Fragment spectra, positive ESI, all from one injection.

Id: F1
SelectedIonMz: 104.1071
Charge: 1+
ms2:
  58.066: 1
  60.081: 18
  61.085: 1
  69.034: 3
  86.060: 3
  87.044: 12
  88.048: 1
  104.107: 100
Choline, C[N+](C)(C)CCO; C5H14NO, [M]+. No standard was run. Retention 0.2 min.
Fragment ions: 58.066 C3H8N+ dimethyliminium | 60.081 C3H10N+ protonated trimethylamine | 104.107 C5H14NO+ (precursor)
Possible structures for C5H14NO [M]+ (probability): Choline, C[N+](C)(C)CCO 95% | not listed 5%

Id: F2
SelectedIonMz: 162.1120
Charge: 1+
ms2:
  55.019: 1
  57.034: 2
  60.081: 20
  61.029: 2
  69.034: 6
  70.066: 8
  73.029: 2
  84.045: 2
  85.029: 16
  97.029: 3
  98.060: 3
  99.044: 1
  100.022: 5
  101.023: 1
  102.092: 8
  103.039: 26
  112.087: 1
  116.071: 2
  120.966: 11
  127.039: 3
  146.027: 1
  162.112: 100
Ion formula C7H16NO3+; adduct and structure open. Retention 0.3 min.
Fragment ions: 55.019 C3H3O+ | 57.034 C3H5O+ | 60.081 C3H10N+ | 61.029 C2H5O2+ | 69.034 C4H5O+ | 70.066 C4H8N+ | 73.029 C3H5O2+ | 84.045 C4H6NO+ | 85.029 C4H5O2+ | 98.060 C5H8NO+ | 99.044 C5H7O2+ | 102.092 C5H12NO+ | 103.039 C4H7O3+ | 116.071 C5H10NO2+ | 162.112 C7H16NO3+ (precursor)

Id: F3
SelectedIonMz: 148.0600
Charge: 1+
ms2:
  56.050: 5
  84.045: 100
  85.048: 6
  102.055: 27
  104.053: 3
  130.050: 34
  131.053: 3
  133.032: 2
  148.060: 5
[M+H]+ of glutamic acid (C5H9NO4); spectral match. OC(=O)CCC(N)C(=O)O. Retention 0.3 min.
Fragment ions: 56.050 C3H6N+ | 84.045 C4H6NO+ | 102.055 C4H8NO2+ | 130.050 C5H8NO3+ | 148.060 C5H10NO4+ (precursor)

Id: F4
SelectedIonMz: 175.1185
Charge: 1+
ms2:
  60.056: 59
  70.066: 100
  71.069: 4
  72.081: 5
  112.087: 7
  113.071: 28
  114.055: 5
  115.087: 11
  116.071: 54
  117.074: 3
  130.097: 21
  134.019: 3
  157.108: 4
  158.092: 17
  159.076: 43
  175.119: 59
Arginine, NC(N)=NCCCC(N)C(=O)O; C6H14N4O2, [M+H]+. No standard was run. Retention 0.2 min.
Fragment ions: 70.066 C4H8N+ | 72.081 C4H10N+ | 112.087 C5H10N3+ | 113.071 C5H9N2O+ | 114.055 C5H8NO2+ | 115.087 C5H11N2O+ | 116.071 C5H10NO2+ from *CCCC(N)C(=O)O | 130.097 C5H12N3O+ | 158.092 C6H12N3O2+ | 175.119 C6H15N4O2+ (precursor)
Possible structures for C6H14N4O2 [M+H]+ (probability): Arginine, NC(N)=NCCCC(N)C(=O)O 93% | not listed 7%

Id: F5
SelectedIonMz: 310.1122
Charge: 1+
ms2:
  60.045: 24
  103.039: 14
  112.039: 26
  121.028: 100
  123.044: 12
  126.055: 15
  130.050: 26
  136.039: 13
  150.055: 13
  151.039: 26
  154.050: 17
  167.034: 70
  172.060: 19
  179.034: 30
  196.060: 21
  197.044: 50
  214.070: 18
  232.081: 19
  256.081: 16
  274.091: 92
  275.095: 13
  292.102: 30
Putatively N-acetylneuraminate (C11H19NO9, [M+H]+): CC(=O)NC1C(O)CC(O)(C(=O)O)OC1C(O)C(O)CO The isomer Aceneuramic acid (CC(=O)NC(C(O)CC(=O)C(=O)O)C(O)C(O)C(O)CO) fits about as well. Retention 0.3 min.
Fragment ions: 60.045 C2H6NO+ | 103.039 C4H7O3+ | 112.039 C5H6NO2+ | 121.028 C7H5O2+ | 123.044 C7H7O2+ | 126.055 C6H8NO2+ | 130.050 C5H8NO3+ | 136.039 C7H6NO2+ | 150.055 C8H8NO2+ | 151.039 C8H7O3+ | 154.050 C7H8NO3+ | 167.034 C8H7O4+ | 172.060 C7H10NO4+ | 179.034 C9H7O4+ | 196.060 C9H10NO4+ | 197.044 C9H9O5+ | 214.070 C9H12NO5+ | 232.081 C9H14NO6+ | 256.081 C11H14NO6+ | 274.091 C11H16NO7+ | 292.102 C11H18NO8+

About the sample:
Sample origin: Homo sapiens
Instrument: Q Exactive
Study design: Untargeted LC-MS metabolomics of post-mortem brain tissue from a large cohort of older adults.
Material: brain tissue
Dataset: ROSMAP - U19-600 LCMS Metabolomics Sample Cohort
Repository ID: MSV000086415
